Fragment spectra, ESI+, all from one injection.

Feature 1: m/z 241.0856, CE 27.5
53.0394,6(C4H5+)  55.0186,4(C3H3O+)  55.0551,7(C4H7+)  67.0549,5(C5H7+)  69.0706,6  79.0548,60(C6H7+)  80.0627,13  81.0705,8  93.0705,4(C7H9+)  95.0496,10(C6H7O+)  105.0340,5(C7H5O+)  115.0542,5(C9H7+)  128.0621,4  133.0283,27(C8H5O2+)  151.0388,5(C8H7O3+)  152.0620,9(C12H8+•)  157.0648,5(C11H9O+)  161.0233,9(C9H5O3+)  163.0388,23(C9H7O3+)  165.0699,5(C13H9+)  167.0854,14(C13H11+)  173.0233,13  184.0520,6  185.0594,7(C12H9O2+)  185.0955,5(C13H13O+)  187.0391,11(C11H7O3+)  195.0804,21(C14H11O+)  197.0593,6(C13H9O2+)  199.0388,18(C12H7O3+)  199.0759,8(C13H11O2+)  201.0540,4(C12H9O3+)  212.0468,5  213.0546,5(C13H9O3+)  213.0906,10(C14H13O2+)  223.0753,11(C15H11O2+)  241.0858,100(C15H13O3+ precursor)
Call: The ion is C15H13O3+.

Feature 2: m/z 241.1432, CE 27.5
53.0394,9(C4H5+)  55.0551,26(C4H7+)  57.0343,88(C3H5O+)  67.0550,48(C5H7+)  69.0706,21(C5H9+)  69.9193,11  71.0135,9(C3H3O2+)  79.0549,100(C6H7+)  81.0341,9(C5H5O+)  81.0705,25(C6H9+)  83.0498,23(C5H7O+)  83.0861,28(C6H11+)  89.0390,14(C7H5+)  91.0548,22(C7H7+)  93.0704,90(C7H9+)  95.0496,21(C6H7O+)  95.0860,29(C7H11+)  105.0703,13(C8H9+)  107.0858,18(C8H11+)  117.0336,11(C8H5O+)  121.1014,93(C9H13+)  128.0620,9  129.0700,12(C10H9+)  131.0856,24(C10H11+)  135.0441,14  139.1116,20(C9H15O+)  145.0282,11  149.0961,26(C10H13O+)  152.0618,9  163.0389,28  167.0856,12  167.1066,19(C10H15O2+)  195.0812,12  199.0753,25  213.0906,11  241.1402,31
Call: The ion is C13H21O4+.

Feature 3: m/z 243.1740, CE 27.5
53.0394,20(C4H5+)  55.0187,10(C3H3O+)  55.0550,13(C4H7+)  57.0707,17(C4H9+)  65.0393,11(C5H5+)  67.0549,17(C5H7+)  69.0707,7(C5H9+)  70.0891,6  79.0548,32(C6H7+)  81.0341,37(C5H5O+)  81.0706,11(C6H9+)  91.0547,62(C7H7+)  93.0702,13(C7H9+)  95.0495,13(C6H7O+)  95.0859,7(C7H11+)  103.0544,6(C8H7+)  105.0701,22(C8H9+)  107.0493,25(C7H7O+)  115.0544,20(C9H7+)  116.0622,10(C9H8+•)  117.0701,29(C9H9+)  119.0858,7(C9H11+)  128.0618,6  129.0698,22(C10H9+)  131.0492,9(C9H7O+)  131.0855,30(C10H11+)  141.0697,12(C11H9+)  143.0856,8(C11H11+)  144.0569,12(C10H8O+•)  145.0648,16(C10H9O+)  145.1008,13(C11H13+)  155.0854,9(C12H11+)  158.0729,7(C11H10O+•)  159.0805,21(C11H11O+)  173.0958,9(C12H13O+)  243.1740,100(C17H23O+ precursor)
Call: The ion is C17H23O+.

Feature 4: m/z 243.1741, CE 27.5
53.0393,7(C4H5+)  55.0186,7(C3H3O+)  55.0551,8(C4H7+)  57.0707,19(C4H9+)  67.0550,18(C5H7+)  69.0340,5(C4H5O+)  69.0704,5(C5H9+)  79.0549,18(C6H7+)  81.0341,19(C5H5O+)  81.0704,13(C6H9+)  91.0546,59(C7H7+)  93.0702,13(C7H9+)  95.0496,10(C6H7O+)  95.0861,7(C7H11+)  105.0701,19(C8H9+)  107.0493,11(C7H7O+)  107.0857,5(C8H11+)  115.0544,38(C9H7+)  116.0624,7(C9H8+•)  117.0701,38(C9H9+)  119.0855,9(C9H11+)  129.0699,15(C10H9+)  131.0854,28(C10H11+)  133.1010,5(C10H13+)  141.0697,9(C11H9+)  143.0855,6(C11H11+)  144.0566,6(C10H8O+•)  145.0647,44(C10H9O+)  145.1012,11(C11H13+)  155.0853,8(C12H11+)  157.1007,5(C12H13+)  158.0722,6  159.0804,26(C11H11O+)  159.1167,5(C12H15+)  169.1010,5(C13H13+)  243.1740,100(C17H23O+ precursor)
Call: The ion is C17H23O+.

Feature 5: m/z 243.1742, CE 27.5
53.0395,6(C4H5+)  55.0185,3(C3H3O+)  55.0551,5(C4H7+)  57.0707,34(C4H9+)  67.0550,10(C5H7+)  69.0705,3(C5H9+)  79.0549,12(C6H7+)  81.0341,15(C5H5O+)  81.0705,8(C6H9+)  91.0547,31(C7H7+)  93.0703,6(C7H9+)  95.0494,4(C6H7O+)  95.0860,4(C7H11+)  103.0547,3(C8H7+)  105.0703,10(C8H9+)  107.0497,7(C7H7O+)  109.1013,3(C8H13+)  115.0546,16(C9H7+)  116.0625,6(C9H8+•)  117.0701,17(C9H9+)  119.0857,4(C9H11+)  127.1116,3(C8H15O+)  128.0615,3  129.0700,13(C10H9+)  131.0490,3(C9H7O+)  131.0856,15(C10H11+)  141.0695,4(C11H9+)  143.0855,4(C11H11+)  144.0569,5(C10H8O+•)  145.0646,10(C10H9O+)  145.1009,6(C11H13+)  155.0855,4(C12H11+)  157.0647,6(C11H9O+)  158.0726,12(C11H10O+•)  159.0804,10(C11H11O+)  243.1743,100(C17H23O+ precursor)
Call: The ion is C17H23O+.

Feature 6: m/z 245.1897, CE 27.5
53.0394,4(C4H5+)  55.0187,10(C3H3O+)  55.0551,9(C4H7+)  57.0707,4(C4H9+)  67.0549,10(C5H7+)  71.0499,26(C4H7O+)  77.0392,20(C6H5+)  79.0183,5(C5H3O+)  79.0549,20(C6H7+)  81.0704,6(C6H9+)  83.0497,7(C5H7O+)  91.0547,100(C7H7+)  93.0704,13(C7H9+)  95.0496,7(C6H7O+)  95.0859,6(C7H11+)  97.0652,16(C6H9O+)  105.0338,24(C7H5O+)  105.0702,98(C8H9+)  107.0858,4(C8H11+)  115.0544,5(C9H7+)  117.0701,20(C9H9+)  119.0493,56(C8H7O+)  119.0856,13(C9H11+)  121.0649,11(C8H9O+)  128.0622,9  129.0699,19(C10H9+)  131.0855,11(C10H11+)  133.0647,12(C9H9O+)  133.1012,7(C10H13+)  143.0856,8(C11H11+)  147.0803,80(C10H11O+)  157.1012,6(C12H13+)  161.0961,22(C11H13O+)  171.1170,4(C13H15+)  175.1481,48(C13H19+)  245.1898,83(C17H25O+ precursor)
Call: The ion is C17H25O+.

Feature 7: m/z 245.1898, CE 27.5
55.0551,17(C4H7+)  67.0549,12(C5H7+)  69.0706,17(C5H9+)  79.0549,14(C6H7+)  81.0705,32(C6H9+)  83.0861,9(C6H11+)  91.0547,23(C7H7+)  93.0704,41(C7H9+)  95.0860,27(C7H11+)  97.0652,10(C6H9O+)  97.1014,11(C7H13+)  105.0702,34(C8H9+)  107.0858,49(C8H11+)  109.0654,10(C7H9O+)  109.1014,14(C8H13+)  117.0701,10(C9H9+)  119.0857,22(C9H11+)  121.1013,13(C9H13+)  123.0804,8(C8H11O+)  125.0961,10(C8H13O+)  131.0856,20(C10H11+)  133.1012,19(C10H13+)  135.1168,79(C10H15+)  143.0854,14(C11H11+)  145.1011,25(C11H13+)  147.1168,16(C11H15+)  149.0959,8(C10H13O+)  157.1009,25(C12H13+)  159.1166,15(C12H15+)  163.1117,10(C11H15O+)  171.1167,30(C13H15+)  173.1322,10(C13H17+)  185.1321,16(C14H17+)  187.1479,24(C14H19+)  227.1792,89(C17H23+)  245.1898,100(C17H25O+ precursor)
Call: The ion is C17H25O+.

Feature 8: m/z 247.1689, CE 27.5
69.0705,4(C5H9+)  81.0704,5(C6H9+)  91.0546,5(C7H7+)  93.0703,5(C7H9+)  95.0859,4(C7H11+)  105.0701,12(C8H9+)  107.0857,6(C8H11+)  119.0856,7(C9H11+)  131.0855,12(C10H11+)  133.1011,18(C10H13+)  143.0854,4  145.1010,22(C11H13+)  147.1167,3  159.1167,10(C12H15+)  173.1324,6(C13H17+)  175.0386,4  187.1115,4  201.1264,3  201.1636,100(C15H21+)  219.1740,4(C15H23O+)  229.1222,5  247.1690,24(C16H23O2+ precursor)
Call: Ion C16H23O2+, likely [M+H]+ of C16H22O2; structure open.

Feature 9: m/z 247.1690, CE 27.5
67.0549,18(C5H7+)  69.0341,19(C4H5O+)  79.0548,23(C6H7+)  81.0705,39(C6H9+)  91.0547,39(C7H7+)  93.0703,33(C7H9+)  95.0497,26(C6H7O+)  95.0860,30(C7H11+)  105.0702,57(C8H9+)  107.0859,29(C8H11+)  109.0651,19(C7H9O+)  117.0701,29(C9H9+)  119.0857,47(C9H11+)  121.1014,28(C9H13+)  129.0701,15(C10H9+)  131.0856,44(C10H11+)  133.1012,29(C10H13+)  135.0805,19(C9H11O+)  143.0855,31(C11H11+)  145.1011,67(C11H13+)  147.0804,23(C10H11O+)  147.1166,16(C11H15+)  149.0961,18(C10H13O+)  159.0805,21(C11H11O+)  159.1168,41(C12H15+)  173.0960,32(C12H13O+)  175.0391,19  183.1164,17(C14H15+)  187.1116,43(C13H15O+)  189.0906,18(C12H13O2+)  201.1276,27(C14H17O+)  224.0355,28  229.1223,46  229.1583,42(C16H21O+)  239.0586,21  247.1693,100(C16H23O2+ precursor)
Call: The ion is C16H23O2+.

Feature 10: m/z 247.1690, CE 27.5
69.0706,5(C5H9+)  81.0706,4(C6H9+)  91.0547,5(C7H7+)  93.0704,5(C7H9+)  95.0859,4(C7H11+)  105.0703,11(C8H9+)  107.0859,6(C8H11+)  119.0857,7(C9H11+)  131.0855,13(C10H11+)  133.1012,18(C10H13+)  143.0855,4  145.1011,24(C11H13+)  159.1167,9(C12H15+)  173.1323,6(C13H17+)  175.0387,3  179.1058,3  187.1117,4(C13H15O+)  201.1269,4(C14H17O+)  201.1638,100(C15H21+)  219.1745,4(C15H23O+)  229.1225,5  247.1693,24(C16H23O2+ precursor)
Call: Ion C16H23O2+, likely [M+H]+ of C16H22O2; structure open.

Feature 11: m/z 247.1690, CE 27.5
55.0551,10(C4H7+)  67.0550,19(C5H7+)  69.0706,15(C5H9+)  79.0549,24(C6H7+)  81.0705,29(C6H9+)  91.0547,36(C7H7+)  93.0704,22(C7H9+)  95.0497,10(C6H7O+)  95.0859,11(C7H11+)  97.0652,9(C6H9O+)  105.0702,48(C8H9+)  107.0495,9(C7H7O+)  107.0858,16(C8H11+)  109.0649,8(C7H9O+)  117.0700,20(C9H9+)  119.0857,29(C9H11+)  121.1013,8(C9H13+)  129.0701,7(C10H9+)  131.0856,26(C10H11+)  133.1012,25(C10H13+)  135.0805,12(C9H11O+)  143.0856,11(C11H11+)  145.1011,33(C11H13+)  147.1166,10(C11H15+)  149.0961,15(C10H13O+)  159.1167,12(C12H15+)  169.1014,8(C13H13+)  183.1166,7(C14H15+)  187.1118,11(C13H15O+)  187.1480,12(C14H19+)  201.1270,7(C14H17O+)  201.1637,14(C15H21+)  211.1479,9(C16H19+)  229.1233,9  229.1583,26(C16H21O+)  247.1692,100(C16H23O2+ precursor)
Call: The ion is C16H23O2+.

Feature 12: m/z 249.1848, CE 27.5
53.0394,6(C4H5+)  55.0550,21(C4H7+)  67.0550,27(C5H7+)  69.0706,20(C5H9+)  71.0497,4  79.0548,78(C6H7+)  81.0705,35(C6H9+)  83.0861,11(C6H11+)  91.0547,39(C7H7+)  93.0703,100(C7H9+)  95.0497,8(C6H7O+)  95.0860,28(C7H11+)  97.0651,4  105.0702,30(C8H9+)  107.0858,60(C8H11+)  109.0650,5(C7H9O+)  109.1014,8(C8H13+)  119.0856,23(C9H11+)  121.1013,53(C9H13+)  131.0856,6(C10H11+)  133.1011,22(C10H13+)  135.1168,38(C10H15+)  143.0853,4  145.1012,6(C11H13+)  147.1167,20(C11H15+)  149.1323,9(C11H17+)  157.1009,5  171.1166,6(C13H15+)  175.1121,5(C12H15O+)  189.1279,4(C13H17O+)  189.1631,7(C14H21+)  193.1224,6(C12H17O2+)  203.1417,4  213.1638,7(C16H21+)  231.1740,6(C16H23O+)  249.1848,65(C16H25O2+ precursor)
Call: The ion is C16H25O2+.

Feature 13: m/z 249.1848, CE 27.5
53.0395,5(C4H5+)  55.0551,21(C4H7+)  67.0549,25(C5H7+)  69.0706,19(C5H9+)  69.9931,4  71.0499,5(C4H7O+)  79.0548,71(C6H7+)  81.0705,32(C6H9+)  83.0862,9(C6H11+)  85.0654,4(C5H9O+)  91.0547,37(C7H7+)  93.0703,100(C7H9+)  95.0497,11(C6H7O+)  95.0860,26(C7H11+)  105.0702,30(C8H9+)  107.0858,53(C8H11+)  109.0652,5(C7H9O+)  109.1015,8(C8H13+)  117.0702,4(C9H9+)  119.0857,23(C9H11+)  121.1013,49(C9H13+)  129.0698,4(C10H9+)  131.0857,8(C10H11+)  133.1011,25(C10H13+)  135.1168,33(C10H15+)  145.1011,7(C11H13+)  147.1166,22(C11H15+)  149.1327,8(C11H17+)  157.1011,7  161.0964,6(C11H13O+)  171.1166,6(C13H15+)  175.1111,5(C12H15O+)  189.1635,6(C14H21+)  213.1632,6(C16H21+)  231.1738,6(C16H23O+)  249.1849,61(C16H25O2+ precursor)
Call: The ion is C16H25O2+.

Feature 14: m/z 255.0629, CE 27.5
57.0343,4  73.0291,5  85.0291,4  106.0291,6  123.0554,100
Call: Not annotated.

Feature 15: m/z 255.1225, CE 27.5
53.0394,4  55.0187,11(C3H3O+)  55.0551,9(C4H7+)  57.0343,15(C3H5O+)  67.0549,21(C5H7+)  69.0342,4  69.0706,6(C5H9+)  71.0500,7(C4H7O+)  79.0549,45(C6H7+)  81.0342,6(C5H5O+)  81.0705,9(C6H9+)  91.0548,22(C7H7+)  93.0703,21(C7H9+)  95.0500,4(C6H7O+)  95.0858,4  97.0289,7(C5H5O2+)  97.0651,4  97.1013,4  98.9845,40  99.0443,15(C5H7O2+)  105.0703,7(C8H9+)  107.0494,20(C7H7O+)  107.0859,53(C8H11+)  111.0449,6(C6H7O2+)  115.0544,4(C9H7+)  117.0701,46(C9H9+)  119.0858,6(C9H11+)  121.0651,15(C8H9O+)  125.0964,8(C8H13O+)  135.0804,79(C9H11O+)  145.0646,12(C10H9O+)  153.0910,15(C9H13O2+)  163.0754,74(C10H11O2+)  181.0857,19(C10H13O3+)  199.0964,100(C10H15O4+)  255.1212,21(C13H19O5+ precursor)
Call: Ion C13H19O5+, likely [M+H]+ of C13H18O5; structure open.

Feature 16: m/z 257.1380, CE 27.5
57.0343,25(C3H5O+)  67.0550,35(C5H7+)  69.0704,8(C5H9+)  71.0497,7(C4H7O+)  79.0548,13(C6H7+)  81.0341,34(C5H5O+)  81.0705,13(C6H9+)  85.0290,26(C4H5O2+)  91.0547,87(C7H7+)  93.0704,37(C7H9+)  95.0495,7(C6H7O+)  95.0859,34(C7H11+)  105.0701,13(C8H9+)  107.0859,9(C8H11+)  109.1014,26(C8H13+)  119.0857,100(C9H11+)  121.1012,20(C9H13+)  131.0853,7(C10H11+)  133.1011,7(C10H13+)  137.0960,50(C9H13O+)  143.0852,10(C11H11+)  145.1013,16(C11H13+)  147.0805,8(C10H11O+)  157.1010,16(C12H13+)  159.1167,19(C12H15+)  165.0912,32(C10H13O2+)  171.1166,8  173.1325,22  183.1014,11(C10H15O3+)  197.1322,8  199.1477,15  201.1273,7  213.1635,10  215.1798,12  239.1786,12  257.1380,30(C13H21O5+ precursor)
Call: The ion is C13H21O5+.

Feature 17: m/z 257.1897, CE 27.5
67.0551,6(C5H7+)  69.0706,6(C5H9+)  79.0548,6(C6H7+)  81.0703,5(C6H9+)  91.0546,10(C7H7+)  93.0703,17(C7H9+)  95.0860,9(C7H11+)  105.0702,25(C8H9+)  107.0858,15(C8H11+)  109.0651,5(C7H9O+)  109.1014,10(C8H13+)  119.0856,21(C9H11+)  121.1013,66(C9H13+)  129.0696,6(C10H9+)  131.0854,13(C10H11+)  133.1010,11(C10H13+)  135.0805,14(C9H11O+)  142.0772,7  143.0854,20(C11H11+)  145.1011,18(C11H13+)  156.0935,6  157.1011,22(C12H13+)  159.1168,19(C12H15+)  169.1011,13(C13H13+)  171.1166,14(C13H15+)  173.1323,25(C13H17+)  183.1167,12(C14H15+)  187.1115,7(C13H15O+)  187.1477,6(C14H19+)  197.1324,10(C15H17+)  199.1480,33(C15H19+)  201.1273,9(C14H17O+)  213.1634,12(C16H21+)  215.1793,9(C16H23+)  239.1790,15(C18H23+)  257.1898,100(C18H25O+ precursor)
Call: The ion is C18H25O+. Class: Prenol lipids.

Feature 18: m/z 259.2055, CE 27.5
55.0550,8(C4H7+)  67.0550,9(C5H7+)  69.0706,31(C5H9+)  71.0499,20(C4H7O+)  81.0705,17(C6H9+)  83.0862,8(C6H11+)  85.0654,20(C5H9O+)  91.0547,13(C7H7+)  93.0704,12(C7H9+)  95.0861,18(C7H11+)  105.0703,24(C8H9+)  107.0859,19(C8H11+)  109.0649,8(C7H9O+)  109.1014,15(C8H13+)  111.0806,9(C7H11O+)  117.0703,7(C9H9+)  119.0857,51(C9H11+)  121.1014,15(C9H13+)  123.1169,21(C9H15+)  131.0855,13(C10H11+)  133.1012,32(C10H13+)  135.0804,12(C9H11O+)  143.0855,8(C11H11+)  145.1012,31(C11H13+)  147.1167,19(C11H15+)  157.1011,14(C12H13+)  159.1168,31(C12H15+)  161.1324,29(C12H17+)  171.1170,14(C13H15+)  173.1327,10(C13H17+)  175.1481,82(C13H19+)  185.1326,13(C14H17+)  201.1638,24(C15H21+)  203.1430,11(C14H19O+)  241.1950,19(C18H25+)  259.2056,100(C18H27O+ precursor)
Call: The ion is C18H27O+. Class: Prenol lipids.

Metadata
Species named by the depositors: Oenanthe javanica
Mass spectrometer: Q Exactive
Data set: Reference metabolome of Oenanthe javanica, several tissues, redundant spectra removed
